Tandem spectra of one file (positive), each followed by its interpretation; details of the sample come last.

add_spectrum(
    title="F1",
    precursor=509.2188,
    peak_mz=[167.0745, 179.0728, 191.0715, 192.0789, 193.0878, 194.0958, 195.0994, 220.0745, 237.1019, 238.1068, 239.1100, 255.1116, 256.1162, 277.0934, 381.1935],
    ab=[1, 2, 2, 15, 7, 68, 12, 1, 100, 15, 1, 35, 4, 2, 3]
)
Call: Unknown. Retention time: 202 s.

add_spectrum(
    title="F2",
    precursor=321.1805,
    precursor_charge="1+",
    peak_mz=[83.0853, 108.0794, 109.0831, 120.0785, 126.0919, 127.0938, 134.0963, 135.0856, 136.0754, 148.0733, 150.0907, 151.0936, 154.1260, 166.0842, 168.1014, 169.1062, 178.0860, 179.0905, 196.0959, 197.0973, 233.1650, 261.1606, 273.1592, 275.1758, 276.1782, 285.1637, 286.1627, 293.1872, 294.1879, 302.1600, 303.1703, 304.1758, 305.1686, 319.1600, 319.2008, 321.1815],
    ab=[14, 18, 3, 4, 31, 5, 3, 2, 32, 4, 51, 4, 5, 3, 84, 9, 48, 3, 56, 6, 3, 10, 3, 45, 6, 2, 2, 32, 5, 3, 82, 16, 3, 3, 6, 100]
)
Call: C17H25N2O4+; most likely C17H24N2O4 as [M+H]+. No structure assigned. Estimated probability 0.90. Retention time: 222 s.

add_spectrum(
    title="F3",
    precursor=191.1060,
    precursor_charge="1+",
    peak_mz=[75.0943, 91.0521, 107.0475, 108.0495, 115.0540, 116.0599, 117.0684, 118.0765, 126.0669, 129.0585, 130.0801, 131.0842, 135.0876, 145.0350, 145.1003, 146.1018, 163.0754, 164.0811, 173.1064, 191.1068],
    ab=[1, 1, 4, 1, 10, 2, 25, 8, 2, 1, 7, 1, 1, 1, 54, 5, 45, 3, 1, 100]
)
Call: Fragment formulas: 163.0754 C10H11O2+, 145.1003 C11H13+, 117.0684 C9H9+. Ion formula C12H15O2+; adduct and structure open. Estimated probability 1.00. Retention time: 229 s.

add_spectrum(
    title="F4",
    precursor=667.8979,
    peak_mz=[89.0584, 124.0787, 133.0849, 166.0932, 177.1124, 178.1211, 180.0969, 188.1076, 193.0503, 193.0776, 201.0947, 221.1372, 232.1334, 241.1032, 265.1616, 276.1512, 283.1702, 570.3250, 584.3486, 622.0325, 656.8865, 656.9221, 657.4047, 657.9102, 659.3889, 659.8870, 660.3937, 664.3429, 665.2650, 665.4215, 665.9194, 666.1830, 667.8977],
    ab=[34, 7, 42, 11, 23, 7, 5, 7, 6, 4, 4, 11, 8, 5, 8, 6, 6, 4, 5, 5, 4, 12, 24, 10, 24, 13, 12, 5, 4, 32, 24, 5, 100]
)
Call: Unassigned. Retention time: 232 s.

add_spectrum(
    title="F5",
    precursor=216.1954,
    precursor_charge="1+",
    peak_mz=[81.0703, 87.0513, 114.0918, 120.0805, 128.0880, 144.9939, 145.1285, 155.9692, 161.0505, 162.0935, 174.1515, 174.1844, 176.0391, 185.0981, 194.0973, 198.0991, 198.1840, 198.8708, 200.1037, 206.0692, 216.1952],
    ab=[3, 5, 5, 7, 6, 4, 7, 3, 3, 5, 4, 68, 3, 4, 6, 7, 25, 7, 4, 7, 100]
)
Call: Main product ions: 198.1840 C12H24NO+, 174.1844 C10H24NO+. Ion formula C12H26NO2+; adduct and structure open. Estimated probability 0.93. Retention time: 279 s.

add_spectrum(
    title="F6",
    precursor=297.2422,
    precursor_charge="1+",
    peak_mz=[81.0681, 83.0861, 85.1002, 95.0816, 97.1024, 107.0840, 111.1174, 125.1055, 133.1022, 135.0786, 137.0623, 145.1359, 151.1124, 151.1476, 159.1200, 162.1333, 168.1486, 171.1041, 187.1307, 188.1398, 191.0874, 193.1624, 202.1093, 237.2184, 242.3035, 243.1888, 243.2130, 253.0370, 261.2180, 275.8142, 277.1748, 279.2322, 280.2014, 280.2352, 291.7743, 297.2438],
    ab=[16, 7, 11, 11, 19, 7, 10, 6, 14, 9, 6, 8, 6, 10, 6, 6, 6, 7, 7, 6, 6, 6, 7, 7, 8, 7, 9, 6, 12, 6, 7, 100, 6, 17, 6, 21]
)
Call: Main product ions: 279.2322 C18H31O2+, 151.1476 C11H19+, 85.1002 C6H13+, 83.0861 C6H11+. Ion formula C18H33O3+; adduct and structure open. Estimated probability 0.99. Retention time: 301 s.

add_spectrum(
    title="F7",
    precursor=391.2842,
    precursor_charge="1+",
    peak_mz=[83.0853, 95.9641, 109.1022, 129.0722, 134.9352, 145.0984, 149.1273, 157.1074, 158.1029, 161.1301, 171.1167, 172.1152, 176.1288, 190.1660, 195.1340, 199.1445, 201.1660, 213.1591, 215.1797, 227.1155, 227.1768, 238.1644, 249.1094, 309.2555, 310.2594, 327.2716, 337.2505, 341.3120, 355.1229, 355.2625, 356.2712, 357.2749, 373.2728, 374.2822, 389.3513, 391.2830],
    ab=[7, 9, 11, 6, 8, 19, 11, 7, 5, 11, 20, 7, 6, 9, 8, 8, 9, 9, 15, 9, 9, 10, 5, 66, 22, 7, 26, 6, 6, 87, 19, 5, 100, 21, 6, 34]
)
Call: Main product ions: 373.2728 C24H37O3+, 355.2625 C24H35O2+, 337.2505 C24H33O+, 309.2555 C23H33+. Level 3: C24H38O4 | [M+H]+ | 12-Ketolithocholic acid or isomer | C1C(=O)C2(C)C(C(C)CCC(=O)O)CCC2C2CCC3CC(O)CCC3(C)C12. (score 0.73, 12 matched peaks). Retention time: 314 s.

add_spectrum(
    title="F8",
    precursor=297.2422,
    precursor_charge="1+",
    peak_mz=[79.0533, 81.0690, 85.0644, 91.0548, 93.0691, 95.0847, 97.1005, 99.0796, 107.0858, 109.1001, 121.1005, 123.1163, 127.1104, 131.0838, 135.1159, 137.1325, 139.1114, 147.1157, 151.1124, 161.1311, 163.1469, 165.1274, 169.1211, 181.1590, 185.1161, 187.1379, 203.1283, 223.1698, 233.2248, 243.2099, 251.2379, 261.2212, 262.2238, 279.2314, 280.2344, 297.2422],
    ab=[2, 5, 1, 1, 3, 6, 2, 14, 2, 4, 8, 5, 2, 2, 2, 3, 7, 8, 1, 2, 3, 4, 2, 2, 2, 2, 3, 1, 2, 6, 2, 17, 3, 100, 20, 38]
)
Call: Peaks explained: 279.2314 C18H31O2+, 261.2212 C18H29O+, 99.0796 C6H11O+. C18H33O3+; most likely C18H32O3 as [M+H]+. No structure assigned. Class: Fatty Acyls. Estimated probability 0.94. Retention time: 325 s.

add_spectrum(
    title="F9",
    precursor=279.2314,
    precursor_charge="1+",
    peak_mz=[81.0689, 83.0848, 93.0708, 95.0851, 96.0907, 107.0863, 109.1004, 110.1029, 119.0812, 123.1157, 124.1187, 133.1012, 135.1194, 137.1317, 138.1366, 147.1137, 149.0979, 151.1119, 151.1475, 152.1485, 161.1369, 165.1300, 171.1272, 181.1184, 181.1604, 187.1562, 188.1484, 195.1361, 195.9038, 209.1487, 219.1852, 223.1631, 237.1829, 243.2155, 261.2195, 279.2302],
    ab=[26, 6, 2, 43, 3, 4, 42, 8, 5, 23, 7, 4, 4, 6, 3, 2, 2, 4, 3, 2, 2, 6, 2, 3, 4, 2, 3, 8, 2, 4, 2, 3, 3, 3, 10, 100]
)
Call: Assigned ions: 109.1004 C8H13+, 95.0851 C7H11+, 81.0689 C6H9+. Ion formula C18H31O2+; adduct and structure open. Estimated probability 1.00. Retention time: 352 s.

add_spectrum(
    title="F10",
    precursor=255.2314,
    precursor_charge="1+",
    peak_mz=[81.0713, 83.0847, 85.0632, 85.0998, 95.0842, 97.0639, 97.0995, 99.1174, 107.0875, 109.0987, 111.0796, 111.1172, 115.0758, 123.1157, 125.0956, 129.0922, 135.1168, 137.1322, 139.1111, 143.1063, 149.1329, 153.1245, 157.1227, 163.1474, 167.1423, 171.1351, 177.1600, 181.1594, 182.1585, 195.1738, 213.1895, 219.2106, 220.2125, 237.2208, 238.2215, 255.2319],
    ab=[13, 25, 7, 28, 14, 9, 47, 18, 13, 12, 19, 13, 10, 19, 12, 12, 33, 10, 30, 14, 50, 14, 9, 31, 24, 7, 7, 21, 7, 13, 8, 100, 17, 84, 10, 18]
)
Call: Main product ions: 237.2208 C16H29O+, 219.2106 C16H27+, 167.1423 C11H19O+, 139.1111 C9H15O+, 135.1168 C10H15+, 83.0847 C6H11+. Ion formula C16H31O2+; adduct and structure open. Estimated probability 1.00. Retention time: 355 s.

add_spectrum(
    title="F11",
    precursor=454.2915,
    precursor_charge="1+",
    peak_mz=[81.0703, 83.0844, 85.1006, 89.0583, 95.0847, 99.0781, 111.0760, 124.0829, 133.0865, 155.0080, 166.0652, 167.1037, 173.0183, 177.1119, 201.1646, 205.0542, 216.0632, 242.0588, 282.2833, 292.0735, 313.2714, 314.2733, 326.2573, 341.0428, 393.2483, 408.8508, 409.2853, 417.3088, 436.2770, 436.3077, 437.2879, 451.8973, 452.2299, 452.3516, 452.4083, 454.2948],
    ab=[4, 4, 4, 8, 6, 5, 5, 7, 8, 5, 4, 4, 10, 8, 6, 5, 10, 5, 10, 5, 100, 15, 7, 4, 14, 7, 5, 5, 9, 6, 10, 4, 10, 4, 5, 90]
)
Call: Assigned ions: 313.2714 C19H37O3+, 216.0632 C5H15NO6P+, 177.1119 C8H17O4+, 95.0847 C7H11+, 85.1006 C6H13+, 81.0703 C6H9+. LPE 16:0, C21H44NO7P, [M+H]+; lysophosphatidylethanolamine by its class-specific fragments. Retention time: 356 s.

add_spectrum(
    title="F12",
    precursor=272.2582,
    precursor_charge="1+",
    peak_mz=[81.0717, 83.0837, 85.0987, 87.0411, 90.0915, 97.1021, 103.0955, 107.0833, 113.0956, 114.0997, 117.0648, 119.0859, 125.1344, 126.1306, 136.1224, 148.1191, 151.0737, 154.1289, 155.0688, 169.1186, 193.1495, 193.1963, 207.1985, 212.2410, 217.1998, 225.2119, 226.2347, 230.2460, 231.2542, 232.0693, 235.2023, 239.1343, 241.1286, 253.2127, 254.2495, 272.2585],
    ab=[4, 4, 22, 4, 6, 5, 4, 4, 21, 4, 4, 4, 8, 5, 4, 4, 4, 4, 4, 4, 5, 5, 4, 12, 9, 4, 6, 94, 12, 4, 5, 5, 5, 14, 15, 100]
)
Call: Peaks explained: 230.2460 C14H32NO+, 113.0956 C7H13O+. Ion formula C16H34NO2+; adduct and structure open. Estimated probability 0.99. Retention time: 367 s.

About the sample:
Organism: Homo sapiens
Acquired on: maXis impact HD
Study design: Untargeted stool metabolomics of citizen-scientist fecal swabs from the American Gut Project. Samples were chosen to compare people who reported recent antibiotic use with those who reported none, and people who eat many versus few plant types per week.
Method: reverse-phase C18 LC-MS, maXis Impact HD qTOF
Extract: 90% ethanol-water
Material: stool (fecal swab)
Project: American Gut Phase 1 - Metabolomics
Keywords: human, stool, fecal, metabolome
Accession: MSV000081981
